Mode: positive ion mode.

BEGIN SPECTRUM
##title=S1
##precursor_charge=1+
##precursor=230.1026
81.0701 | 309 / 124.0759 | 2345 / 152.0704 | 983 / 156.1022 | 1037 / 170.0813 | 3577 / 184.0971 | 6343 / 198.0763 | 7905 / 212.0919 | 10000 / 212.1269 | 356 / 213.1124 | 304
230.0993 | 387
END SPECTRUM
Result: Likely formula C10H15NO5 ([M+H]+, ion C10H16NO5+). Confidence 0.86. Retention 201 s.
Fragment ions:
  124.0759: C7H10NO+
  152.0704: C8H10NO2+ loss of C2H6O3
  156.1022: C8H14NO2+ loss of C2H2O3
  170.0813: C8H12NO3+ loss of C2H4O2
  184.0971: C9H14NO3+ loss of CH2O2
  198.0763: C9H12NO4+ loss of CH4O
  212.0919: C10H14NO4+ loss of H2O

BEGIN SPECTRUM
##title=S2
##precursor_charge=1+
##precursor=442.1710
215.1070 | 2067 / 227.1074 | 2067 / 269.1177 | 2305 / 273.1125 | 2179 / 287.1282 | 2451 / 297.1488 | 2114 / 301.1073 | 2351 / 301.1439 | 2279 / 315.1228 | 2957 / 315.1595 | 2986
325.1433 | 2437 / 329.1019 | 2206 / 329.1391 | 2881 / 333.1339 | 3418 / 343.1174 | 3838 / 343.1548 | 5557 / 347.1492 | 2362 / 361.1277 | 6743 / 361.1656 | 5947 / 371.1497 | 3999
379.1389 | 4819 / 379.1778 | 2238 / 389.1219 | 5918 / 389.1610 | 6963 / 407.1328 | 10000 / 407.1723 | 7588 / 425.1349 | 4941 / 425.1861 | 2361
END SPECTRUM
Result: Ion formula C20H28NO10+; adduct and structure open. Confidence 0.99. Retention 285 s.
Fragment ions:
  215.1070: C14H15O2+
  227.1074: C15H15O2+
  269.1177: C17H17O3+
  273.1125: C16H17O4+
  287.1282: C17H19O4+
  297.1488: C19H21O3+
  301.1073: C17H17O5+
  301.1439: C18H21O4+
  315.1228: C18H19O5+
  315.1595: C19H23O4+
  329.1019: C18H17O6+
  329.1391: C19H21O5+
  333.1339: C18H21O6+
  343.1174: C19H19O6+ loss of CH9NO4
  347.1492: C19H23O6+ loss of CH5NO4
  361.1277: C19H21O7+ loss of CH7NO3
  379.1389: C19H23O8+ loss of CH5NO2
  407.1328: C20H23O9+ loss of H2O + NH3

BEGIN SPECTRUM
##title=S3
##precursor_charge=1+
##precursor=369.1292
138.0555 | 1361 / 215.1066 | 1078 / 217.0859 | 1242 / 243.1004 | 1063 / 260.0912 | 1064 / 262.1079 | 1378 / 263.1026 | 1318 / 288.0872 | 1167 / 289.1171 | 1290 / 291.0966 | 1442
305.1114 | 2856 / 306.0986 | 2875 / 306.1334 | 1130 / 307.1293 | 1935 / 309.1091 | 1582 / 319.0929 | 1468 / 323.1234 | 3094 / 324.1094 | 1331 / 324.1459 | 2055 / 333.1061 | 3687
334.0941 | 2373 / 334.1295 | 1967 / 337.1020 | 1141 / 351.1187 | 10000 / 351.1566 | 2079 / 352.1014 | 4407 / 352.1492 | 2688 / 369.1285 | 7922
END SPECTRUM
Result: Ion formula C16H21N2O8+; adduct and structure open. Confidence 0.94. Retention 123 s.
Fragment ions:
  138.0555: C7H8NO2+
  215.1066: C14H15O2+
  217.0859: C13H13O3+
  260.0912: C14H14NO4+
  262.1079: C14H16NO4+
  263.1026: C13H15N2O4+
  288.0872: C15H14NO5+ loss of CH7NO3
  305.1114: C12H19NO8+•
  306.0986: C15H16NO6+ loss of CH5NO2
  307.1293: C15H19N2O5+ loss of CH2O3
  309.1091: C14H17N2O6+ loss of C2H4O2
  319.0929: C15H15N2O6+ loss of CH6O2
  323.1234: C15H19N2O6+ loss of CH2O2
  351.1187: C16H19N2O7+ loss of H2O
  369.1285: precursor

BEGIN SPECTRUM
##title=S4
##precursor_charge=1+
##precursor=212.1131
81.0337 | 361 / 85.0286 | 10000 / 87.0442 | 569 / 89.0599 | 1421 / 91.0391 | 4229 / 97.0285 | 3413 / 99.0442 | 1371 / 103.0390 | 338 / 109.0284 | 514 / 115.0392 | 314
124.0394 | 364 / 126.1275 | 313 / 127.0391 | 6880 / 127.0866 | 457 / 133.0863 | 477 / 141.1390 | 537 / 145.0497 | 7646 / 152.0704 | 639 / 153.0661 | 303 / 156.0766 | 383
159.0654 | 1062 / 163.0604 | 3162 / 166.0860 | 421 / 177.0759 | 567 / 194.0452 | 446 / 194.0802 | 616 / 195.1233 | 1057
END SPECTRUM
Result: Likely formula C7H14O6 ([M+NH4]+, ion C7H18NO6+). Confidence 0.97. Retention 49 s.
Chance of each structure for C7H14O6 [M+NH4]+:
  Methyl beta-galactoside, COC1OC(CO)C(O)C(O)C1O 50%
  1-(5-hydroxy-4-methoxy-1,3-dioxan-2-yl)ethane-1,2-diol, COC1OC(C(O)CO)OCC1O 11%
  not listed 39%
Fragment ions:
  85.0286: C4H5O2+
  87.0442: C4H7O2+
  89.0599: C4H9O2+
  91.0391: C3H7O3+
  97.0285: C5H5O2+
  99.0442: C5H7O2+
  109.0284: C6H5O2+
  127.0391: C6H7O3+ loss of CH11NO3
  133.0863: C6H13O3+ loss of CH5NO3
  145.0497: C6H9O4+ loss of CH9NO2
  159.0654: C7H11O4+ loss of 2 H2O + NH3
  163.0604: C6H11O5+ loss of CH7NO
  177.0759: C7H13O5+ loss of H2O + NH3

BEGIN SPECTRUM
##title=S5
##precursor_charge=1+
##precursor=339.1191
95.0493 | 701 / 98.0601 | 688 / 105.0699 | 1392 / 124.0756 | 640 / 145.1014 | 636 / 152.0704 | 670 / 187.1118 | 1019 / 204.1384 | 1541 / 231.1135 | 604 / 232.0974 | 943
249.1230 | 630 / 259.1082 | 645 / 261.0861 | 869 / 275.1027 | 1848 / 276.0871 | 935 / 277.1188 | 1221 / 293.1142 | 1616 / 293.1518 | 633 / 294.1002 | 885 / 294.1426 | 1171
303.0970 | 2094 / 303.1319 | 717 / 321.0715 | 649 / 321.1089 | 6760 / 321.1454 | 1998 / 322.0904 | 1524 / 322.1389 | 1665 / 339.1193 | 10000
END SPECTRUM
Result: Likely formula C15H18N2O7 ([M+H]+, ion C15H19N2O7+). Confidence 0.84. Retention 67 s.
Fragment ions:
  95.0493: C6H7O+
  98.0601: C5H8NO+
  105.0699: C8H9+
  124.0756: C7H10NO+
  145.1014: C11H13+
  152.0704: C8H10NO2+
  187.1118: C13H15O+
  204.1384: C13H18NO+
  231.1135: C13H15N2O2+
  232.0974: C13H14NO3+
  249.1230: C13H17N2O3+ loss of C2H2O4
  259.1082: C14H15N2O3+ loss of CH4O4
  275.1027: C14H15N2O4+ loss of CH2O2 + H2O
  276.0871: C14H14NO5+ loss of CH5NO2
  277.1188: C14H17N2O4+ loss of CH2O3
  293.1142: C14H17N2O5+ loss of CH2O2
  303.0970: C15H15N2O5+ loss of 2 H2O
  321.1089: C15H17N2O6+ loss of H2O
  339.1193: precursor

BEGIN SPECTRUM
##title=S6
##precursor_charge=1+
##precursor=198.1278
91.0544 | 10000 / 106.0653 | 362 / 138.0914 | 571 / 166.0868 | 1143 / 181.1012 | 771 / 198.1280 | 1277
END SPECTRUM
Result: Ion formula C14H16N+; adduct and structure open. Likely class: Benzene and substituted derivatives. Confidence 1.00. Retention 259 s.
Fragment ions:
  91.0544: C7H7+
  181.1012: C14H13+ loss of NH3
  198.1280: precursor

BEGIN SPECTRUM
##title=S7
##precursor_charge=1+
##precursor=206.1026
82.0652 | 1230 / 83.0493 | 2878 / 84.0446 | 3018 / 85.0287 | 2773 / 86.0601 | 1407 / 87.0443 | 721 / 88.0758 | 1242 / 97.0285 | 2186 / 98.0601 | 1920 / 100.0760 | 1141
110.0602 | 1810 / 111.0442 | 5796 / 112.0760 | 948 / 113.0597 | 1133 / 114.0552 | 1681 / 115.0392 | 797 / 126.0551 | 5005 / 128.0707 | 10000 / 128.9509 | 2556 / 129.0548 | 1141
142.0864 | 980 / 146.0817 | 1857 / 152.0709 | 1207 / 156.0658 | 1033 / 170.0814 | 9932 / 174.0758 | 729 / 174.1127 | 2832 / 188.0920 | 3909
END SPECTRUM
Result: Likely formula C8H15NO5 ([M+H]+, ion C8H16NO5+). Confidence 0.95. Retention 50 s.
Fragment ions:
  82.0652: C5H8N+
  83.0493: C5H7O+
  84.0446: C4H6NO+
  85.0287: C4H5O2+
  86.0601: C4H8NO+
  87.0443: C4H7O2+
  88.0758: C4H10NO+
  97.0285: C5H5O2+
  98.0601: C5H8NO+
  100.0760: C5H10NO+
  110.0602: C6H8NO+ loss of C2H8O4
  111.0442: C6H7O2+ loss of C2H9NO3
  112.0760: C6H10NO+ loss of C2H6O4
  113.0597: C6H9O2+ loss of C2H7NO3
  114.0552: C5H8NO2+ loss of C3H8O3
  115.0392: C5H7O3+ loss of C3H9NO2
  126.0551: C6H8NO2+ loss of C2H8O3
  128.0707: C6H10NO2+ loss of C2H6O3
  129.0548: C6H9O3+ loss of C2H7NO2
  142.0864: C7H12NO2+ loss of CH2O2 + H2O
  146.0817: C6H12NO3+ loss of C2H4O2
  152.0709: C8H10NO2+ loss of 3 H2O
  156.0658: C7H10NO3+ loss of CH6O2
  170.0814: C8H12NO3+ loss of 2 H2O
  174.0758: C7H12NO4+ loss of CH4O
  188.0920: C8H14NO4+ loss of H2O

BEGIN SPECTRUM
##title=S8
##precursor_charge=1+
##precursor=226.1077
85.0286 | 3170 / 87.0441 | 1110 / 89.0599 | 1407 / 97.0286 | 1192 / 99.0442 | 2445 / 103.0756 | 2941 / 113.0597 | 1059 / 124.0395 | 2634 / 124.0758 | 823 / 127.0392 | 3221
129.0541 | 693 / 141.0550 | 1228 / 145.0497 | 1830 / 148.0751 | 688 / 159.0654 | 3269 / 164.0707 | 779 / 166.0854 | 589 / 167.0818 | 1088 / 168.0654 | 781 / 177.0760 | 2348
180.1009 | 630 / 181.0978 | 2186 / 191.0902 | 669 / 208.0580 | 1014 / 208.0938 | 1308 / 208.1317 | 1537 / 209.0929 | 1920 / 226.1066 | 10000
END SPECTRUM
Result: Ion C11H16NO4+; neutral C11H15NO4, RDBE 5; structure open. Retention 62 s.
Fragment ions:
  85.0286: C4H5O2+
  87.0441: C4H7O2+
  89.0599: C4H9O2+
  97.0286: C5H5O2+
  99.0442: C5H7O2+
  103.0756: C5H11O2+
  113.0597: C6H9O2+
  124.0395: C6H6NO2+
  124.0758: C7H10NO+
  127.0392: C6H7O3+ loss of C5H9NO
  129.0541: C6H9O3+ loss of C5H7NO
  141.0550: C7H9O3+ loss of C4H7NO
  145.0497: C6H9O4+ loss of C5H7N
  148.0751: C9H10NO+ loss of C2H6O3
  159.0654: C7H11O4+ loss of C4H5N
  164.0707: C9H10NO2+ loss of C2H6O2
  168.0654: C8H10NO3+ loss of C3H6O
  226.1066: precursor

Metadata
Source given for the study: Ocean Environmental Samples
Mass spectrometer: Q Exactive
Method: Q Exactive
Study: 220420 EcoHABMBARI0421 EnvMetabOrbi
